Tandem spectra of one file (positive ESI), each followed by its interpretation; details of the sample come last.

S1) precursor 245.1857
86.096 Th, 23
71.068 Th, 12
70.065 Th, 1000 = C4H8N+ (loss of C8H17NO3)
Annotation: Ion formula C12H25N2O3+; adduct and structure open. Retention time: 10.2 min. Collision energy 50.

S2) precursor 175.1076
158.081 Th, 161 = C7H12NO3+ (loss of NH3)
130.086 Th, 85 = C6H12NO2+ (loss of CH3NO)
129.103 Th, 100 = C6H13N2O+ (loss of CH2O2)
112.076 Th, 318 = C6H10NO+ (loss of CH5NO2)
84.081 Th, 1000 = C5H10N+ (loss of C2H5NO3)
72.081 Th, 235 = C4H10N+ (loss of C3H5NO3)
70.065 Th, 188 = C4H8N+ (loss of C3H7NO3)
67.054 Th, 105 = C5H7+ (loss of C2H8N2O3)
61.907 Th, 71
56.049 Th, 110 = C3H6N+ (loss of C4H9NO3)
55.054 Th, 100 = C4H7+ (loss of C3H8N2O3)
Annotation: Likely formula C7H14N2O3 ([M+H]+, ion C7H15N2O3+). Class: Carboxylic acids and derivatives. Retention time: 10.2 min. Collision energy 50.
Chance of each structure for C7H14N2O3 [M+H]+: N-epsilon-Formyl-L-lysine, NC(CCCCNC=O)C(=O)O (0.10) | N2-Formyl Lysine, NCCCCC(NC=O)C(=O)O (0.03) | other (0.87)

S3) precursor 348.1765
303.031 Th, 106
235.093 Th, 112 = C8H15N2O6+ (loss of C6H11NO)
173.129 Th, 215 = C8H17N2O2+ (loss of C6H9NO5)
154.109 Th, 111
148.060 Th, 179 = C5H10NO4+
130.050 Th, 123 = C5H8NO3+
129.091 Th, 102 = C7H13O2+
86.096 Th, 1000 = C5H12N+
84.044 Th, 161 = C4H6NO+
83.113 Th, 91
60.044 Th, 262 = C2H6NO+
Annotation: Likely formula C14H25N3O7 ([M+H]+, ion C14H26N3O7+). Class: Polypeptides. Retention time: 10.2 min. Collision energy 50.
Chance of each structure for C14H25N3O7 [M+H]+: Ile-Ser-Glu, CCC(C)C(N)C(=O)NC(CO)C(=O)NC(CCC(=O)O)C(=O)O (0.45) | Ile-Glu-Ser, CCC(C)C(N)C(=O)NC(CCC(=O)O)C(=O)NC(CO)C(=O)O (0.04) | other (0.51)

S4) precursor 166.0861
131.049 Th, 21
120.081 Th, 1000 = C8H10N+ (loss of CH2O2)
120.057 Th, 11
111.055 Th, 11
110.071 Th, 182
107.049 Th, 24
103.054 Th, 153 = C8H7+ (loss of CH5NO2)
95.060 Th, 53
93.070 Th, 34
93.045 Th, 33
83.060 Th, 43
82.052 Th, 13
81.045 Th, 28
79.054 Th, 29
56.049 Th, 14
Annotation: Likely formula C9H11NO2 ([M+H]+, ion C9H12NO2+). Retention time: 10.2 min. Collision energy 50.
Chance of each structure for C9H11NO2 [M+H]+: Phenylalanine, NC(Cc1ccccc1)C(=O)O (0.37) | other (0.63)

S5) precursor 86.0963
86.096 Th, 1000 = C5H12N+ precursor
80.067 Th, 10
69.070 Th, 264 = C5H9+ (loss of NH3)
69.033 Th, 28
68.050 Th, 12
60.022 Th, 10
58.065 Th, 34 = C3H8N+ (loss of C2H4)
57.057 Th, 53
44.049 Th, 804 = C2H6N+ (loss of C3H6)
43.054 Th, 221 = C3H7+ (loss of C2H5N)
42.958 Th, 10
42.034 Th, 52 = C2H4N+ (loss of C3H8)
41.931 Th, 9
41.038 Th, 222 = C3H5+ (loss of C2H7N)
Annotation: Ion formula C5H12N+; adduct and structure open. Retention time: 10.2 min. Collision energy 50.

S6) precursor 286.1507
286.151 Th, 345 = C11H20N5O4+ precursor
252.097 Th, 85
227.102 Th, 182 = C10H15N2O4+ (loss of CH5N3)
226.117 Th, 64
181.098 Th, 74 = C9H13N2O2+ (loss of C2H7N3O2)
175.119 Th, 89 = C6H15N4O2+ (loss of C5H5NO2)
158.092 Th, 123 = C6H12N3O2+ (loss of C5H8N2O2)
154.061 Th, 89 = C6H8N3O2+ (loss of C5H12N2O2)
116.071 Th, 420 = C5H10NO2+ (loss of C6H10N4O2)
115.087 Th, 143 = C5H11N2O+ (loss of C6H9N3O3)
112.087 Th, 103 = C5H10N3+ (loss of C6H10N2O4)
95.060 Th, 48 = C5H7N2+ (loss of C6H13N3O4)
88.075 Th, 59 = C4H10NO+ (loss of C7H10N4O3)
84.044 Th, 708 = C4H6NO+
72.081 Th, 58 = C4H10N+
71.049 Th, 90 = C4H7O+
70.065 Th, 1000 = C4H8N+
60.056 Th, 60
Annotation: Likely formula C11H19N5O4 ([M+H]+, ion C11H20N5O4+). Retention time: 10.2 min. Collision energy 50.
Chance of each structure for C11H19N5O4 [M+H]+: NC(N)=NCCCC(NC(=O)C1CCC(=O)N1)C(=O)O (0.17) | other (0.83)

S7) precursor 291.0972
245.094 Th, 154
199.086 Th, 153 = C12H11N2O+ (loss of C2H4O4)
178.059 Th, 1000
160.076 Th, 446 = C10H10NO+ (loss of C4H5NO4)
158.060 Th, 428 = C10H8NO+ (loss of C4H7NO4)
154.083 Th, 78
146.060 Th, 119 = C9H8NO+ (loss of C5H7NO4)
142.064 Th, 73
132.081 Th, 123 = C9H10N+ (loss of C5H5NO5)
132.044 Th, 83 = C8H6NO+ (loss of C6H9NO4)
130.065 Th, 151 = C9H8N+ (loss of C5H7NO5)
100.040 Th, 177 = C4H6NO2+ (loss of C10H9NO3)
98.096 Th, 562
98.060 Th, 86 = C5H8NO+ (loss of C9H7NO4)
70.065 Th, 68 = C4H8N+
53.074 Th, 67
Annotation: Likely formula C14H14N2O5 ([M+H]+, ion C14H15N2O5+). Class: Carboxylic acids and derivatives. Retention time: 10.2 min. Collision energy 50.

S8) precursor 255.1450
255.145 Th, 27 = C11H19N4O3+ precursor
237.135 Th, 16 = C11H17N4O2+ (loss of H2O)
209.140 Th, 46 = C10H17N4O+ (loss of CH2O2)
164.118 Th, 31 = C9H14N3+ (loss of C2H5NO3)
156.076 Th, 25 = C6H10N3O2+ (loss of C5H9NO)
138.066 Th, 13 = C6H8N3O+ (loss of C5H11NO2)
110.071 Th, 1000 = C5H8N3+ (loss of C6H11NO3)
95.060 Th, 15 = C5H7N2+ (loss of C6H12N2O3)
93.045 Th, 80 = C5H5N2+ (loss of C6H14N2O3)
83.060 Th, 105 = C4H7N2+ (loss of C7H12N2O3)
56.049 Th, 11
Annotation: [M+H]+ of C11H18N4O3. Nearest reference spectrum histidyl-dl-valine, O=C(NC(C(=O)O)C(C)C)C(N)Cc1cnc[nH]1; the fit is partial, so an isomer is as likely. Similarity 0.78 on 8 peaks. Retention time: 10.2 min. Collision energy 50.

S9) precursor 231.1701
132.102 Th, 18 = C6H14NO2+ (loss of C5H9NO)
118.086 Th, 18
113.024 Th, 15
86.096 Th, 855 = C5H12N+ (loss of C6H11NO3)
72.081 Th, 1000 = C4H10N+ (loss of C7H13NO3)
70.065 Th, 48 = C4H8N+ (loss of C7H15NO3)
69.070 Th, 80
57.057 Th, 15
55.054 Th, 167 = C4H7+ (loss of C7H16N2O3)
Annotation: C11H22N2O3, seen as [M+H]+. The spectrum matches ValylIsoleucine, CCC(C)C(NC(=O)C(N)C(C)C)C(=O)O (MSI level 2). Isomers are not excluded. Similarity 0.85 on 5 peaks. Retention time: 10.2 min. Collision energy 50.

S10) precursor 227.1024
227.103 Th, 36 = C10H15N2O4+ precursor
222.173 Th, 23
181.134 Th, 28
181.097 Th, 58 = C9H13N2O2+ (loss of CH2O2)
153.138 Th, 38
116.071 Th, 545 = C5H10NO2+ (loss of C5H5NO2)
86.097 Th, 78
84.044 Th, 734 = C4H6NO+ (loss of C6H9NO3)
70.065 Th, 1000 = C4H8N+ pyrrolinium (proline/pyrrolidine immonium)
68.050 Th, 39
58.065 Th, 47
56.050 Th, 55 = C3H6N+ (loss of C7H9NO4)
Annotation: PyroGlu-Pro, C10H14N2O4, [M+H]+, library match (level 2). SMILES O=C1CCC(C(=O)N2CCCC2C(=O)O)N1. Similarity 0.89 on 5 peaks. Co-elutes with S6, which gives this ion as a fragment: possibly formed in the source. Retention time: 10.2 min. Collision energy 50.

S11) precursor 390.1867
259.093 Th, 103 = C10H15N2O6+ (loss of C6H13NO2)
241.082 Th, 81 = C10H13N2O5+ (loss of C6H15NO3)
215.140 Th, 172 = C10H19N2O3+ (loss of C6H9NO5)
188.956 Th, 26
148.060 Th, 79 = C5H10NO4+
130.050 Th, 117 = C5H8NO3+
106.895 Th, 28
102.055 Th, 203 = C4H8NO2+
86.096 Th, 1000 = C5H12N+
84.044 Th, 490 = C4H6NO+
70.065 Th, 44 = C4H8N+
56.050 Th, 41 = C3H6N+
Annotation: Likely formula C16H27N3O8 ([M+H]+, ion C16H28N3O8+). Retention time: 10.2 min. Collision energy 50.
Chance of each structure for C16H27N3O8 [M+H]+: Leu-Glu-Glu, CC(C)CC(N)C(=O)NC(CCC(=O)O)C(=O)NC(CCC(=O)O)C(=O)O (0.12) | Ile-Glu-Glu, CCC(C)C(N)C(=O)NC(CCC(=O)O)C(=O)NC(CCC(=O)O)C(=O)O (0.10) | other (0.78)

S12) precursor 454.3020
454.300 Th, 16 = C22H40N5O5+ precursor
341.218 Th, 204 = C16H29N4O4+ (loss of C6H11NO)
244.166 Th, 157 = C11H22N3O3+
226.155 Th, 32
211.144 Th, 47 = C11H19N2O2+
183.149 Th, 81 = C10H19N2O+
147.113 Th, 74 = C6H15N2O2+
130.086 Th, 52 = C6H12NO2+
129.102 Th, 55 = C6H13N2O+
126.055 Th, 53 = C6H8NO2+
101.107 Th, 14
98.060 Th, 118 = C5H8NO+
86.096 Th, 187 = C5H12N+
84.081 Th, 92 = C5H10N+
70.065 Th, 1000 = C4H8N+
Annotation: Likely formula C22H39N5O5 ([M+H]+, ion C22H40N5O5+). Class: Polypeptides. Retention time: 10.2 min. Collision energy 50.
Chance of each structure for C22H39N5O5 [M+H]+: CCC(C)C(N)C(=O)N1CCCC1C(=O)N1CCCC1C(=O)NC(CCCCN)C(=O)O (in silico) (0.20) | other (0.80)

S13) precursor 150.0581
133.031 Th, 170 = C5H9O2S+ (loss of NH3)
104.053 Th, 298 = C4H10NS+ (loss of CH2O2)
102.055 Th, 105 = C4H8NO2+ (loss of CH4S)
87.026 Th, 82 = C4H7S+ (loss of CH5NO2)
74.060 Th, 62 = C3H8NO+ (loss of C2H4OS)
74.024 Th, 66 = C2H4NO2+ (loss of C3H8S)
61.011 Th, 685 = C2H5S+ (loss of C3H7NO2)
56.049 Th, 1000 = C3H6N+ (loss of C2H6O2S)
Annotation: Neutral formula C5H11NO2S ([M+H]+); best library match Methionine, SMILES C(=O)(O)C(N)CCSC. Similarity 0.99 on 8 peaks. Retention time: 10.2 min. Collision energy 50.

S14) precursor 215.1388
215.139 Th, 26 = C10H19N2O3+ precursor
116.071 Th, 20
86.097 Th, 11
72.081 Th, 32
70.065 Th, 1000 = C4H8N+ (loss of C6H11NO3)
56.049 Th, 11
Annotation: Ion formula C10H19N2O3+; adduct and structure open. Possibly formed in the source. Retention time: 10.2 min. Collision energy 50.

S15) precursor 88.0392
88.039 Th, 505 = C3H6NO2+ precursor
83.060 Th, 28
70.029 Th, 207 = C3H4NO+ (loss of H2O)
60.044 Th, 32
43.018 Th, 57 = C2H3O+ (loss of CH3NO)
42.034 Th, 1000 = C2H4N+ (loss of CH2O2)
Annotation: Likely formula C3H5NO2 ([M+H]+, ion C3H6NO2+). Retention time: 10.2 min. Collision energy 50.
Chance of each structure for C3H5NO2 [M+H]+: Dehydroalanine, C=C(N)C(=O)O (0.22) | aziridine-2-carboxylic acid, O=C(O)C1CN1 (0.07) | other (0.71)

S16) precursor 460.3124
460.316 Th, 44 = C21H42N5O6+ precursor
361.245 Th, 29
248.161 Th, 362 = C10H22N3O4+
230.151 Th, 73
213.160 Th, 114 = C11H21N2O2+
185.165 Th, 277 = C10H21N2O+
147.113 Th, 235 = C6H15N2O2+
130.086 Th, 251 = C6H12NO2+
129.102 Th, 315 = C6H13N2O+
101.108 Th, 30
86.096 Th, 1000 = C5H12N+
84.081 Th, 595 = C5H10N+
74.060 Th, 160 = C3H8NO+
72.081 Th, 721 = C4H10N+
70.065 Th, 57 = C4H8N+
69.070 Th, 66 = C5H9+
56.049 Th, 45 = C3H6N+
55.054 Th, 64 = C4H7+
Annotation: Ion formula C21H42N5O6+; adduct and structure open. Retention time: 10.3 min. Collision energy 50.

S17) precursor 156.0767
156.077 Th, 72 = C6H10N3O2+ precursor
110.071 Th, 1000 = C5H8N3+ histidine immonium
95.060 Th, 80 = C5H7N2+ (loss of CH3NO2)
93.045 Th, 88 = C5H5N2+ (loss of CH5NO2)
83.060 Th, 149 = C4H7N2+ (loss of C2H3NO2)
82.052 Th, 43
68.049 Th, 11 = C4H6N+ (loss of C2H4N2O2)
56.049 Th, 14 = C3H6N+ (loss of C3H4N2O2)
Annotation: [M+H]+ of histidine (C6H9N3O2); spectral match. NC(Cc1cnc[nH]1)C(=O)O. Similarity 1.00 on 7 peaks. Retention time: 10.3 min. Collision energy 50.

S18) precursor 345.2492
277.229 Th, 21
262.300 Th, 22
228.171 Th, 24
215.093 Th, 19
183.150 Th, 57 = C10H19N2O+ (loss of C6H14N2O3)
152.057 Th, 33
138.128 Th, 27
129.102 Th, 418 = C6H13N2O+
101.107 Th, 35
86.096 Th, 36
84.081 Th, 1000 = C5H10N+
72.081 Th, 192 = C4H10N+
70.065 Th, 20
56.050 Th, 36
55.054 Th, 23
Annotation: Likely formula C16H32N4O4 ([M+H]+, ion C16H33N4O4+). Class: Polypeptides. Retention time: 10.3 min. Collision energy 50.
Chance of each structure for C16H32N4O4 [M+H]+: Lys-Val-Val, CC(C)C(NC(=O)C(NC(=O)C(N)CCCCN)C(C)C)C(=O)O (0.30) | Val-Lys-Val, CC(C)C(N)C(=O)NC(CCCCN)C(=O)NC(C(=O)O)C(C)C (0.04) | other (0.66)

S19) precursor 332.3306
332.331 Th, 405 = C23H42N+ precursor
246.933 Th, 27
240.268 Th, 252 = C16H34N+ (loss of C7H8)
238.956 Th, 22
130.997 Th, 25
91.054 Th, 1000 = C7H7+
84.081 Th, 101 = C5H10N+
70.065 Th, 78 = C4H8N+
58.065 Th, 368 = C3H8N+
Annotation: [M]+ of C23H42N: Benzyl-dimethyl-tetradecylammonium, CCCCCCCCCCCCCC[N+](C)(C)Cc1ccccc1, or an isomer much like it. Retention time: 10.3 min. Collision energy 50.
Chance of each structure for C23H42N [M]+: Benzyl-dimethyl-tetradecylammonium, CCCCCCCCCCCCCC[N+](C)(C)Cc1ccccc1 (0.97) | other (0.03)

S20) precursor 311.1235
137.079 Th, 982
136.076 Th, 1000 = C8H10NO+ (loss of C6H9NO5)
120.052 Th, 249
119.049 Th, 235 = C8H7O+ (loss of C6H12N2O5)
103.058 Th, 27
102.055 Th, 52 = C4H8NO2+
92.057 Th, 360
91.054 Th, 333 = C7H7+
85.048 Th, 57
84.044 Th, 115 = C4H6NO+
Annotation: Likely formula C14H18N2O6 ([M+H]+, ion C14H19N2O6+). Retention time: 10.3 min. Collision energy 50.
Chance of each structure for C14H18N2O6 [M+H]+: tyrosylglutamic acid, NC(Cc1ccc(O)cc1)C(=O)NC(CCC(=O)O)C(=O)O (0.48) | other (0.52)

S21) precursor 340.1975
340.198 Th, 12 = C15H26N5O4+ precursor
269.160 Th, 23
157.133 Th, 114 = C8H17N2O+ (loss of C7H9N3O3)
156.077 Th, 660 = C6H10N3O2+ (loss of C9H16N2O2)
110.071 Th, 1000 = C5H8N3+
95.060 Th, 55 = C5H7N2+
93.045 Th, 38
86.096 Th, 495 = C5H12N+
83.060 Th, 39
69.070 Th, 31
Annotation: Likely formula C15H25N5O4 ([M+H]+, ion C15H26N5O4+). Retention time: 10.3 min. Collision energy 50.
Chance of each structure for C15H25N5O4 [M+H]+: CCC(C)C(NC(=O)C(C)N)C(=O)NC(Cc1cnc[nH]1)C(=O)O (0.46) | CC(C)CC(NC(=O)C(C)N)C(=O)NC(Cc1cnc[nH]1)C(=O)O (0.05) | other (0.49)

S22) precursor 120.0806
120.081 Th, 1000 = C8H10N+ precursor
118.065 Th, 10
105.045 Th, 12
103.054 Th, 491 = C8H7+ (loss of NH3)
102.055 Th, 74
95.049 Th, 15
93.070 Th, 89 = C7H9+ (loss of HCN)
91.054 Th, 58 = C7H7+ (loss of CH3N)
84.044 Th, 19
77.038 Th, 30 = C6H5+ (loss of C2H5N)
74.060 Th, 328
57.033 Th, 26
56.049 Th, 283 = C3H6N+ (loss of C5H4)
42.034 Th, 17
Annotation: Ion formula C8H10N+; adduct and structure open. Possibly formed in the source. Retention time: 10.3 min. Collision energy 50.

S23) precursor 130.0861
130.086 Th, 229 = C6H12NO2+ precursor
84.081 Th, 1000 = C5H10N+ (loss of CH2O2)
84.044 Th, 468 = C4H6NO+ (loss of C2H6O)
56.049 Th, 72 = C3H6N+ (loss of C3H6O2)
Annotation: Ion formula C6H12NO2+; adduct and structure open. Class: Carboxylic acids and derivatives. Possibly formed in the source. Retention time: 10.3 min. Collision energy 50.

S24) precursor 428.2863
244.167 Th, 70
187.107 Th, 377 = C8H15N2O3+
129.102 Th, 335 = C6H13N2O+
127.086 Th, 73 = C6H11N2O+
94.932 Th, 56
86.096 Th, 72 = C5H12N+
85.904 Th, 62
84.081 Th, 383 = C5H10N+
80.109 Th, 60
70.065 Th, 1000 = C4H8N+
55.017 Th, 58
Annotation: Likely formula C20H37N5O5 ([M+H]+, ion C20H38N5O5+). Retention time: 10.3 min. Collision energy 50.

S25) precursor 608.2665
464.216 Th, 155
318.146 Th, 151 = C17H16N7+
246.982 Th, 129
195.795 Th, 142
171.076 Th, 362 = C7H11N2O3+
147.076 Th, 307 = C5H11N2O3+
143.081 Th, 295 = C6H11N2O2+
130.049 Th, 265 = C5H8NO3+
124.873 Th, 128
120.081 Th, 799 = C8H10N+
86.060 Th, 1000 = C4H8NO+
84.044 Th, 186 = C4H6NO+
Annotation: Likely formula C26H37N7O10 ([M+H]+, ion C26H38N7O10+). Retention time: 10.3 min. Collision energy 50.

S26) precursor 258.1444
258.144 Th, 129 = C11H20N3O4+ precursor
241.118 Th, 16 = C11H17N2O4+ (loss of NH3)
240.133 Th, 34 = C11H18N3O3+ (loss of H2O)
222.124 Th, 24
195.112 Th, 25 = C10H15N2O2+ (loss of CH5NO2)
167.118 Th, 11 = C9H15N2O+ (loss of C2H5NO3)
157.097 Th, 57
147.113 Th, 92 = C6H15N2O2+ (loss of C5H5NO2)
130.086 Th, 241 = C6H12NO2+ (loss of C5H8N2O2)
129.102 Th, 465 = C6H13N2O+ (loss of C5H7NO3)
111.091 Th, 29 = C6H11N2+ (loss of C5H9NO4)
102.091 Th, 11 = C5H12NO+ (loss of C6H8N2O3)
102.055 Th, 72 = C4H8NO2+ (loss of C7H12N2O2)
101.107 Th, 14 = C5H13N2+ (loss of C6H7NO4)
85.065 Th, 22
84.081 Th, 1000 = C5H10N+ (loss of C6H10N2O4)
84.044 Th, 472 = C4H6NO+ (loss of C7H14N2O3)
56.049 Th, 40 = C3H6N+
Annotation: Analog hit: a known compound | NC(CCCCNC(=O)CCC(N)C(=O)O)C(=O)O | [M+H]+ | delta -18.0106 | -H2O. 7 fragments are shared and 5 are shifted. Ion formula C11H20N3O4+. Probably water lost: an anhydro form, or an in-source dehydration ion of the same compound; the site is not known. The formula is firmer than the structure. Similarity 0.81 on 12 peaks. Retention time: 10.3 min. Collision energy 50.

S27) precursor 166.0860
166.086 Th, 14 = C9H12NO2+ precursor
131.049 Th, 22 = C9H7O+ (loss of H2O + NH3)
120.081 Th, 1000 = C8H10N+ (loss of CH2O2)
120.058 Th, 11
110.071 Th, 178
107.049 Th, 28 = C7H7O+ (loss of C2H5NO)
103.054 Th, 144 = C8H7+ (loss of CH5NO2)
95.060 Th, 36
93.070 Th, 28 = C7H9+ (loss of C2H3NO2)
93.044 Th, 32
91.055 Th, 11 = C7H7+ (loss of C2H5NO2)
83.060 Th, 37
82.052 Th, 12
81.045 Th, 22
79.054 Th, 15 = C6H7+ (loss of C3H5NO2)
68.049 Th, 13
56.049 Th, 10
Annotation: [M+H]+ of Phenylalanine (C9H11NO2); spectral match. NC(Cc1ccccc1)C(=O)O. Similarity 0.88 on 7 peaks. Retention time: 10.3 min. Collision energy 50.

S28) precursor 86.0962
86.096 Th, 1000 = C5H12N+ precursor
69.070 Th, 299 = C5H9+ (loss of NH3)
69.033 Th, 33
68.049 Th, 21
58.065 Th, 31
57.057 Th, 75
44.049 Th, 952 = C2H6N+ (loss of C3H6)
43.054 Th, 260 = C3H7+ (loss of C2H5N)
42.034 Th, 36
41.039 Th, 274 = C3H5+ (loss of C2H7N)
Annotation: Ion formula C5H12N+; adduct and structure open. Possibly formed in the source. Retention time: 10.3 min. Collision energy 50.

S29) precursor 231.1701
197.071 Th, 18
132.103 Th, 15
130.947 Th, 14
125.908 Th, 14
86.096 Th, 791 = C5H12N+ (loss of C6H11NO3)
72.081 Th, 1000 = C4H10N+ (loss of C7H13NO3)
70.065 Th, 46 = C4H8N+ (loss of C7H15NO3)
69.070 Th, 78
55.054 Th, 134 = C4H7+ (loss of C7H16N2O3)
Annotation: Level 2: ValylIsoleucine | C11H22N2O3 | [M+H]+ | CCC(C)C(NC(=O)C(N)C(C)C)C(=O)O Stereochemistry is not determined. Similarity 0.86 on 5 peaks. Retention time: 10.3 min. Collision energy 50.

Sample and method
Mass spectrometer: Thermo Orbitrap Exploris 240
Run type: pooled QC
Run details: material: Bacterial cells
Data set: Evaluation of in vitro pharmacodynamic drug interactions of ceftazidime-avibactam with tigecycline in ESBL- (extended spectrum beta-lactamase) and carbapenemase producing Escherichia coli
